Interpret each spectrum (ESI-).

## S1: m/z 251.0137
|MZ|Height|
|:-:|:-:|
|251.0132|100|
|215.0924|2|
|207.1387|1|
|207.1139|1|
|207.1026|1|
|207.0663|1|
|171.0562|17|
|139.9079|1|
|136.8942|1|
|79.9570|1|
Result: C10H7N2O4S-; most likely C10H8N2O4S as [M-H]-. No structure assigned. CE 15.
Annotated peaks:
- 171.0562 = C10H7N2O- (loss of SO3)
- 251.0132 = C10H7N2O4S- (precursor)

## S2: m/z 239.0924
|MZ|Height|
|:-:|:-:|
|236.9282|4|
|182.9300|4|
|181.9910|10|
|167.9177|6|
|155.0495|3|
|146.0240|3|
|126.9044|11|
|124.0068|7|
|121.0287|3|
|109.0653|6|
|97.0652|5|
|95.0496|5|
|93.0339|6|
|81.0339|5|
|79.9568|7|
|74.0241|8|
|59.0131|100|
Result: Ion formula C12H15O5-; adduct and structure open. CE 50.
Annotated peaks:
- 59.0131 = C2H3O2-
- 81.0339 = C5H5O-
- 93.0339 = C6H5O-
- 95.0496 = C6H7O-
- 97.0652 = C6H9O-
- 109.0653 = C7H9O-

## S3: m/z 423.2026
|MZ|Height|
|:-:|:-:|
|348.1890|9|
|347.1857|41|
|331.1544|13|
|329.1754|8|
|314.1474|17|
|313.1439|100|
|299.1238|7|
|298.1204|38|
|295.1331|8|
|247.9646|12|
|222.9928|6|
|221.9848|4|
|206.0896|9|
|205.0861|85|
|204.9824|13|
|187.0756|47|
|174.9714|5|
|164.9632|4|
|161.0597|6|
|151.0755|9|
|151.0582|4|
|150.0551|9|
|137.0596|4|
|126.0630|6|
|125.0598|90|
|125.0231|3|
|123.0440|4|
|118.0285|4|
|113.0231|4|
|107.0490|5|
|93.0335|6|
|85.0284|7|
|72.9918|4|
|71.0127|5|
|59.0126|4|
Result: Ion formula C22H31O8-; adduct and structure open. CE 50.
Annotated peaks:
- 71.0127 = C3H3O2-
- 85.0284 = C4H5O2-
- 93.0335 = C6H5O-
- 107.0490 = C7H7O-
- 125.0598 = C7H9O2-
- 137.0596 = C8H9O2-
- 151.0755 = C9H11O2-
- 161.0597 = C10H9O2-
- 187.0756 = C12H11O2-
- 205.0861 = C12H13O3-
- 295.1331 = C19H19O3-
- 313.1439 = C19H21O4-
- 329.1754 = C20H25O4- (loss of C2H6O4)
- 331.1544 = C19H23O5- (loss of C3H8O3)
- 347.1857 = C20H27O5- (loss of C2H4O3)

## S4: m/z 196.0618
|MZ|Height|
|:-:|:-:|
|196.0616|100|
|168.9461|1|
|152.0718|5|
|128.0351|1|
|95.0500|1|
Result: C9H10NO4-; most likely C9H11NO4 as [M-H]-. No structure assigned. CE 10.
Annotated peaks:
- 95.0500 = C6H7O-
- 128.0351 = C5H6NO3- (loss of C4H4O)
- 152.0718 = C8H10NO2- (loss of CO2)
- 196.0616 = C9H10NO4- (precursor)

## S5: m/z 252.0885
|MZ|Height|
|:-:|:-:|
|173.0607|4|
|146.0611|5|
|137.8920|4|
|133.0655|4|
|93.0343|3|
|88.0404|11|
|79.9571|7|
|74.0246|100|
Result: Best ion formula, uncertain: C12H14NO5-. CE 40.
Annotated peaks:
- 74.0246 = C2H4NO2-
- 88.0404 = C3H6NO2-
- 146.0611 = C9H8NO-

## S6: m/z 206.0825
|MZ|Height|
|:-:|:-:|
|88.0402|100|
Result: Ion formula C11H12NO3-; adduct and structure open. Likely class: Carboxylic acids and derivatives. CE 30.
Annotated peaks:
- 88.0402 = C3H6NO2-

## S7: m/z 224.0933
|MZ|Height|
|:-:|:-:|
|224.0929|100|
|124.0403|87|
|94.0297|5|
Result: C11H14NO4-; most likely C11H15NO4 as [M-H]-. No structure assigned. CE 15.
Annotated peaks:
- 94.0297 = C5H4NO-
- 124.0403 = C6H6NO2-
- 224.0929 = C11H14NO4- (precursor)

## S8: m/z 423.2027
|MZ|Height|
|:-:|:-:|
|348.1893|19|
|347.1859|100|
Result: Ion formula C22H31O8-; adduct and structure open. Likely class: Steroids and steroid derivatives. CE 25.
Annotated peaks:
- 347.1859 = C20H27O5- (loss of C2H4O3)

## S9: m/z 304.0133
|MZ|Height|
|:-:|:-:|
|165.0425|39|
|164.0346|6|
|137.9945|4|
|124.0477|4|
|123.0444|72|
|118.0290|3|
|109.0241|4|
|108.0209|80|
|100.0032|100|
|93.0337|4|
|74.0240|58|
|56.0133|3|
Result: C10H10NO8S-; most likely C10H11NO8S as [M-H]-. No structure assigned. Likely class: Carboxylic acids and derivatives. CE 50.
Structure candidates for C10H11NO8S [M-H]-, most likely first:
- COc1cc(C(=O)NCC(=O)O)ccc1OS(=O)(=O)O (in silico), p=0.20
- none of these, p=0.80
Annotated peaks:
- 74.0240 = C2H4NO2-
- 100.0032 = C3H2NO3-
- 108.0209 = C6H4O2-•
- 123.0444 = C7H7O2-
- 164.0346 = C8H6NO3-
- 165.0425 = C8H7NO3-•

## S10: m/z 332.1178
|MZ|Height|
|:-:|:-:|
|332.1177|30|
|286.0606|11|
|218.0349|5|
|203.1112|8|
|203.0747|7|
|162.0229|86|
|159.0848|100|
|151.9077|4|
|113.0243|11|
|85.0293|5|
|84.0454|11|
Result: C14H22NO6S-; most likely C14H23NO6S as [M-H]-. No structure assigned. CE 25.
Structure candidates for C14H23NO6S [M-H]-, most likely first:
- CC(=O)NC(CSC1CC(=O)OC1CCCCCO)C(=O)O, p=0.17
- none of these, p=0.83
Annotated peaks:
- 84.0454 = C4H6NO-
- 85.0293 = C4H5O2-
- 113.0243 = C5H5O3-
- 159.0848 = C8H15OS-
- 162.0229 = C5H8NO3S-
- 203.0747 = C9H15O3S-
- 203.1112 = C10H19O2S-
- 332.1177 = C14H22NO6S- (precursor)

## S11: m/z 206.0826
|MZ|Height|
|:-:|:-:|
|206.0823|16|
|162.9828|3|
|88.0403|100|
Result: Ion formula C11H12NO3-; adduct and structure open. CE 15.
Annotated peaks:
- 88.0403 = C3H6NO2-
- 206.0823 = C11H12NO3- (precursor)

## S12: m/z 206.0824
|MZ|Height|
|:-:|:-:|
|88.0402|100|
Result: Ion formula C11H12NO3-; adduct and structure open. CE 25.
Annotated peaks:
- 88.0402 = C3H6NO2-

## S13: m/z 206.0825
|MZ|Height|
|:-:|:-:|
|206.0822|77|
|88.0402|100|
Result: Ion formula C11H12NO3-; adduct and structure open. CE 10.
Annotated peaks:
- 88.0402 = C3H6NO2-
- 206.0822 = C11H12NO3- (precursor)

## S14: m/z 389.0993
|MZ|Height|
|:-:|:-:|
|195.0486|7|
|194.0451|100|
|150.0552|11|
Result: Ion formula C18H17N2O8-; adduct and structure open. CE 20.
Annotated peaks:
- 150.0552 = C8H8NO2-
- 194.0451 = C9H8NO4-

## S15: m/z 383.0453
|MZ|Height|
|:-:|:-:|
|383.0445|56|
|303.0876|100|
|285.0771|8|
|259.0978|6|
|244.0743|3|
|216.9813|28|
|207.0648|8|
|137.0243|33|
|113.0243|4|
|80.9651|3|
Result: C16H15O9S-; most likely C16H16O9S as [M-H]-. No structure assigned. CE 30.
Annotated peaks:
- 137.0243 = C7H5O3-
- 207.0648 = C11H11O4-
- 216.9813 = C7H5O6S-
- 259.0978 = C15H15O4-
- 285.0771 = C16H13O5- (loss of H2O4S)
- 303.0876 = C16H15O6- (loss of SO3)
- 383.0445 = C16H15O9S- (precursor)

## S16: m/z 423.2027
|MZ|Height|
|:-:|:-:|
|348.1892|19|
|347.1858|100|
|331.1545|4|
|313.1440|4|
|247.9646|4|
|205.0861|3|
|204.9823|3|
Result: Ion formula C22H31O8-; adduct and structure open. Likely class: Steroids and steroid derivatives. CE 30.
Annotated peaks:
- 347.1858 = C20H27O5- (loss of C2H4O3)

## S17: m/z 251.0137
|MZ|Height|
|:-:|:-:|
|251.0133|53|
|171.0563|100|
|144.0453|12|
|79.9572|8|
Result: C10H7N2O4S-; most likely C10H8N2O4S as [M-H]-. No structure assigned. CE 25.
Annotated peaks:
- 144.0453 = C9H6NO-
- 171.0563 = C10H7N2O- (loss of SO3)
- 251.0133 = C10H7N2O4S- (precursor)

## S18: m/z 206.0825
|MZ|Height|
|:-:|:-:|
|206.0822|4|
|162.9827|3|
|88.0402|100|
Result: Ion formula C11H12NO3-; adduct and structure open. CE 20.
Annotated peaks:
- 88.0402 = C3H6NO2-
- 206.0822 = C11H12NO3- (precursor)

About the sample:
Organism listed for the study: Homo sapiens
Data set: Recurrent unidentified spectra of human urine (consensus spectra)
